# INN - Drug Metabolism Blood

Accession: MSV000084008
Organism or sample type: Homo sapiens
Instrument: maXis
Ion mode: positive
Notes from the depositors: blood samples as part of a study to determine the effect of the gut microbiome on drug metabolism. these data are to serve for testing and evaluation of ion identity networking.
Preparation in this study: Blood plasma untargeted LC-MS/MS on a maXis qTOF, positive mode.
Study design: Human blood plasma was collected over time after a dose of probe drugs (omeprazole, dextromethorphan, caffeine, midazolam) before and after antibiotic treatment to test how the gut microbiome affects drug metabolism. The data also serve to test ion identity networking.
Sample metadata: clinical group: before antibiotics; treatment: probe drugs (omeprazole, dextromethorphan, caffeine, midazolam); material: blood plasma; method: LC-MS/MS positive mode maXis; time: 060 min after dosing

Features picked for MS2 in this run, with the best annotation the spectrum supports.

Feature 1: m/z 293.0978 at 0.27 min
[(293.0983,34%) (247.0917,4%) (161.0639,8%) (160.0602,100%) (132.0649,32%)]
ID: C10H16N2O8, seen as [M+H]+. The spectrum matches EDTA, O=C(O)CN(CCN(CC(=O)O)CC(=O)O)CC(=O)O (MSI level 2).
Peaks: 132.0649: C5H10NO3+; 160.0602: C6H10NO4+ (*CCN(CC(=O)O)CC(=O)O); 247.0917: C9H15N2O6+; 293.0983: precursor

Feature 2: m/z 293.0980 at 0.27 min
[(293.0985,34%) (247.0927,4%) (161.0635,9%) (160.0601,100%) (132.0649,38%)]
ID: C10H16N2O8, seen as [M+H]+. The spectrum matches EDTA, O=C(O)CN(CCN(CC(=O)O)CC(=O)O)CC(=O)O (MSI level 2).
Peaks: 132.0649: C5H10NO3+; 160.0601: C6H10NO4+ (*CCN(CC(=O)O)CC(=O)O); 247.0927: C9H15N2O6+; 293.0985: precursor

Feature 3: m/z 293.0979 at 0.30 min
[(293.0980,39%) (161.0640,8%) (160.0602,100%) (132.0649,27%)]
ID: C10H16N2O8, seen as [M+H]+; assigned to EDTA, O=C(O)CN(CCN(CC(=O)O)CC(=O)O)CC(=O)O. Likely class: Carboxylic acids and derivatives.
Peaks: 132.0649: C5H10NO3+; 160.0602: C6H10NO4+ (*CCN(CC(=O)O)CC(=O)O); 293.0980: precursor
Possible structures for C10H16N2O8 [M+H]+ (probability): EDTA, O=C(O)CN(CCN(CC(=O)O)CC(=O)O)CC(=O)O, p=94%; other, p=6%

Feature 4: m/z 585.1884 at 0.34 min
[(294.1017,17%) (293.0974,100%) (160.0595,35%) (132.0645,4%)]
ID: Ion formula C20H33N4O16+; adduct and structure open. Likely class: Carboxylic acids and derivatives.
Peaks: 132.0645: C5H10NO3+; 160.0595: C6H10NO4+

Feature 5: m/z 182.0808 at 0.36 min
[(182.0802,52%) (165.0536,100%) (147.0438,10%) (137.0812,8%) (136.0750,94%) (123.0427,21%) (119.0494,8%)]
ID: Tyrosine, C9H11NO3, [M+H]+, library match (level 2). SMILES NC(Cc1ccc(O)cc1)C(=O)O. Belongs to Organic acids and derivatives / Carboxylic acids and derivatives.
Peaks: 119.0494: C8H7O+; 123.0427: C7H7O2+; 136.0750: C8H10NO+; 147.0438: C9H7O2+; 165.0536: C9H9O3+; 182.0802: precursor

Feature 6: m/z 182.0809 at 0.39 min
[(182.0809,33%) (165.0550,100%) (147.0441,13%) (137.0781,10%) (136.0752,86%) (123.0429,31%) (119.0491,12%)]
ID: [M+H]+ of Tyrosine (C9H11NO3); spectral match. NC(Cc1ccc(O)cc1)C(=O)O. Class: Organic acids and derivatives > Carboxylic acids and derivatives.
Peaks: 119.0491: C8H7O+; 123.0429: C7H7O2+; 136.0752: C8H10NO+; 147.0441: C9H7O2+; 165.0550: C9H9O3+; 182.0809: precursor

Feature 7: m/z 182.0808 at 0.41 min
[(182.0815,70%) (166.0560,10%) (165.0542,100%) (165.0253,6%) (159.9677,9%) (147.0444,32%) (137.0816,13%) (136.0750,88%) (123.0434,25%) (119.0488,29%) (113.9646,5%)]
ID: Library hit: Tyrosine; C9H11NO3; [M+H]+; NC(Cc1ccc(O)cc1)C(=O)O.
Peaks: 119.0488: C8H7O+; 123.0434: C7H7O2+; 136.0750: C8H10NO+; 147.0444: C9H7O2+; 165.0542: C9H9O3+; 182.0815: precursor

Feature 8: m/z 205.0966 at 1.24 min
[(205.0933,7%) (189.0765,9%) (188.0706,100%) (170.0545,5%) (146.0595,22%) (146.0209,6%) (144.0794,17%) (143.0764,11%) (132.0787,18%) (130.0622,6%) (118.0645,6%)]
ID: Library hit: Tryptophan; C11H12N2O2; [M+H]+; c1ccc2c(CC(N)C(=O)O)c[nH]c2c1. The isomer O=C(O)CNCc1c[nH]c2ccccc12 fits about as well. (Indoles and derivatives).
Peaks: 118.0645: C8H8N+; 132.0787: C9H10N+; 144.0794: C10H10N+; 146.0595: C9H8NO+; 188.0706: C11H10NO2+

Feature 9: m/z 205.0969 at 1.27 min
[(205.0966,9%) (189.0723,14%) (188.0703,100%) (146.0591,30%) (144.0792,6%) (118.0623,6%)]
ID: Ion formula C11H13N2O2+; adduct and structure open. Likely class: Indoles and derivatives.
Peaks: 144.0792: C10H10N+; 146.0591: C9H8NO+; 188.0703: C11H10NO2+; 205.0966: precursor

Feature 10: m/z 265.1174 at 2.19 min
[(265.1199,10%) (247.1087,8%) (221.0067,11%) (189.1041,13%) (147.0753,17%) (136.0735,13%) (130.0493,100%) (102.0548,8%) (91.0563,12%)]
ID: Tentative: Phenylacetylglutamine (C13H16N2O4, [M+H]+), C(=O)(O)C(CCC(N)=O)NC(=O)Cc1ccccc1, or a close isomer. Belongs to Carboxylic acids and derivatives.
Peaks: 102.0548: C4H8NO2+; 130.0493: C5H8NO3+; 136.0735: C8H10NO+; 147.0753: C5H11N2O3+; 247.1087: C13H15N2O3+; 265.1199: precursor

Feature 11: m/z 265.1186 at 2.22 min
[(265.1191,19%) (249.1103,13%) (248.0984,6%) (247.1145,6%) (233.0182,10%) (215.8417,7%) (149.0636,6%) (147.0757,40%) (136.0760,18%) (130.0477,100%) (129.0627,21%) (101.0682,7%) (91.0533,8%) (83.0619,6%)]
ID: C13H16N2O4, seen as [M+H]+; assigned to Phenylacetylglutamine, NC(=O)CCC(NC(=O)Cc1ccccc1)C(=O)O. Likely class: Carboxylic acids and derivatives.
Peaks: 83.0619: C4H7N2+; 91.0533: C7H7+ benzyl/tropylium; 130.0477: C5H8NO3+ (*C(CCC(N)=O)C(=O)O); 136.0760: C8H10NO+ (*NC(=O)Cc1ccccc1); 147.0757: C5H11N2O3+ (*NC(CCC(N)=O)C(=O)O); 265.1191: precursor
Possible structures for C13H16N2O4 [M+H]+ (probability): Phenylacetylglutamine, NC(=O)CCC(NC(=O)Cc1ccccc1)C(=O)O, p=92%; other, p=8%

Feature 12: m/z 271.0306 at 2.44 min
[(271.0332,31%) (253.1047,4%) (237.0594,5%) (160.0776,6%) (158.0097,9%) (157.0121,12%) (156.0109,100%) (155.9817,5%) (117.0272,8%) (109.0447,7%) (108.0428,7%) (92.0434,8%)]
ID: Level 3: C9H10N4O2S2 | [M+H]+ | sulfamethizole or isomer | Cc1nnc(NS(=O)(=O)c2ccc(N)cc2)s1.
Peaks: 108.0428: C6H6NO+; 156.0109: C6H6NO2S+; 158.0097: C6H8NS2+; 271.0332: precursor

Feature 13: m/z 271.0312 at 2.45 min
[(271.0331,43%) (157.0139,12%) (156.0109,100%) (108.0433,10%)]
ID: [M+H]+ of sulfamethizole (C9H10N4O2S2); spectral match. Cc1nnc(NS(=O)(=O)c2ccc(N)cc2)s1. Class: Benzenoids > Benzene and substituted derivatives.
Peaks: 108.0433: C6H6NO+; 156.0109: C6H6NO2S+ (*S(=O)(=O)c1ccc(N)cc1); 271.0331: precursor

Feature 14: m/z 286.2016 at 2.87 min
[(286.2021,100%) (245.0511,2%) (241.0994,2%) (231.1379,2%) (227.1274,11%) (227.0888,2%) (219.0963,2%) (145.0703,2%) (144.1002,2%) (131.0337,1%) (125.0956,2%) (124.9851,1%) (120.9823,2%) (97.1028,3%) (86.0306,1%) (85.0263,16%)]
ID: Ion formula C15H28NO4+; adduct and structure open. Likely class: Fatty Acyls.
Peaks: 85.0263: C4H5O2+; 125.0956: C8H13O+; 131.0337: C5H7O4+; 144.1002: C7H14NO2+; 227.1274: C12H19O4+; 286.2021: precursor

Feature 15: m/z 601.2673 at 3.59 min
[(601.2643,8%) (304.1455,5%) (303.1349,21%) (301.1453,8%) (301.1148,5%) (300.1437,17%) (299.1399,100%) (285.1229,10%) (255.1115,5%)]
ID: C33H37N4O7+; most likely C33H36N4O7 as [M+H]+. No structure assigned. Likely class: Tetrapyrroles and derivatives.
Peaks: 255.1115: C15H15N2O2+; 601.2643: precursor

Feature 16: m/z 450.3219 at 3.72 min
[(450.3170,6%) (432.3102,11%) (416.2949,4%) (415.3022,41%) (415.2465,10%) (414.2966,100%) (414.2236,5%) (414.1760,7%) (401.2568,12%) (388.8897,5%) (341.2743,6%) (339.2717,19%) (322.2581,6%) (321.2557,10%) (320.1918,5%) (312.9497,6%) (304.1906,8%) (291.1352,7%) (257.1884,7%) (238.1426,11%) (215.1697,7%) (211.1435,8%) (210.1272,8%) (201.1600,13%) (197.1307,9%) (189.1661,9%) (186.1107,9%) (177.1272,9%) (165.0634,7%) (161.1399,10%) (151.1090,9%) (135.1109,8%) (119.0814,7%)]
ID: [M+H]+ of C26H43NO5: Glycoursodeoxycholic acid, CC(CCC(=O)NCC(=O)O)C1CCC2C3C(O)CC4CC(O)CCC4(C)C3CCC12C, or an isomer much like it. Likely class: Steroids and steroid derivatives.
Peaks: 177.1272: C12H17O+; 186.1107: C9H16NO3+; 197.1307: C15H17+; 210.1272: C15H16N+; 238.1426: C13H20NO3+; 257.1884: C18H25O+; 304.1906: C18H26NO3+; 321.2557: C24H33+; 322.2581: C16H36NO5+; 414.2966: C26H40NO3+; 432.3102: C26H42NO4+; 450.3170: precursor
Possible structures for C26H43NO5 [M+H]+ (probability): glycodeoxycholic acid, CC(CCC(=O)NCC(=O)O)C1CCC2C3CCC4CC(O)CCC4(C)C3CC(O)C12C, p=27%; Glycoursodeoxycholic acid, CC(CCC(=O)NCC(=O)O)C1CCC2C3C(O)CC4CC(O)CCC4(C)C3CCC12C, p=13%; Glycohyodeoxycholic acid, CC(CCC(=O)NCC(=O)O)C1CCC2C3CC(O)C4CC(O)CCC4(C)C3CCC12C, p=7%; other, p=53%

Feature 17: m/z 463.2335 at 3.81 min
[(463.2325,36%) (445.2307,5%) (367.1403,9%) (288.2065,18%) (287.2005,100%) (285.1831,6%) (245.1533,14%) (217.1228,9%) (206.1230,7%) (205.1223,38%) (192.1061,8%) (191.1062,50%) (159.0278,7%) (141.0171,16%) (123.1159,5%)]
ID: Ion formula C25H35O8+; adduct and structure open.
Peaks: 123.1159: C9H15+; 141.0171: C6H5O4+; 159.0278: C6H7O5+; 191.1062: C12H15O2+; 205.1223: C13H17O2+; 217.1228: C14H17O2+; 245.1533: C16H21O2+; 285.1831: C19H25O2+; 287.2005: C19H27O2+; 367.1403: C18H23O8+; 463.2325: precursor

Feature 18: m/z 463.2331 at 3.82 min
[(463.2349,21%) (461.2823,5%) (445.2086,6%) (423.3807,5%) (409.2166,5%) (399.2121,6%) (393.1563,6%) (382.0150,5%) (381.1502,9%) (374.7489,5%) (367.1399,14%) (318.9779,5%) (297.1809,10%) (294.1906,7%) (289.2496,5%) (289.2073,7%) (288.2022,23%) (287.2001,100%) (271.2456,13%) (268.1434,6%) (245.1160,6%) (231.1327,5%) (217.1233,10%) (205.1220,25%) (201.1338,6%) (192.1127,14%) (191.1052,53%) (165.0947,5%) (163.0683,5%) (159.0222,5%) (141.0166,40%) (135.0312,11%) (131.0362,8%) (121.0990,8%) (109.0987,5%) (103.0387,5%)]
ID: Ion formula C25H35O8+; adduct and structure open.
Peaks: 103.0387: C4H7O3+; 109.0987: C8H13+; 121.0990: C9H13+; 141.0166: C6H5O4+; 191.1052: C12H15O2+; 205.1220: C13H17O2+; 217.1233: C14H17O2+; 245.1160: C15H17O3+; 287.2001: C19H27O2+; 297.1809: C20H25O2+; 367.1399: C18H23O8+; 381.1502: C19H25O8+; 393.1563: C20H25O8+; 399.2121: C24H31O5+; 409.2166: C22H33O7+; 463.2349: precursor
